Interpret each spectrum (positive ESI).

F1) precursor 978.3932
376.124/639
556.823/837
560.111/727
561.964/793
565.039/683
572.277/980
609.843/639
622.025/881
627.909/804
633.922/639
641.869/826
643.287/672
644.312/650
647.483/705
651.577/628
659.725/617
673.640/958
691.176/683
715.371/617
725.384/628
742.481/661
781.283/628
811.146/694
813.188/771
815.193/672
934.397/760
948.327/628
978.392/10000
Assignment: No annotation. Observed at 3.2 min.

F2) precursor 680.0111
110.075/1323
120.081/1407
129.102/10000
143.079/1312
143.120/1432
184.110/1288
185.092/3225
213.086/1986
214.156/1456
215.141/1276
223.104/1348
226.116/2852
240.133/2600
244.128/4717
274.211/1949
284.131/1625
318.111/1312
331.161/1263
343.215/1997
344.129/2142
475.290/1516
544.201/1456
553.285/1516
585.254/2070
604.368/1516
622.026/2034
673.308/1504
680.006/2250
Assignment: No annotation. Observed at 4.4 min.

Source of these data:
Source: Mus musculus
Acquired on: maXis
Preparation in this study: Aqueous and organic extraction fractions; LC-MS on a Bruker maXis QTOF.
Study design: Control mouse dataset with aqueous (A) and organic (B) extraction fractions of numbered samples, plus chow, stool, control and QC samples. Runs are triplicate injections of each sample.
This injection: extract: aqueous
Study: Mouse dataset
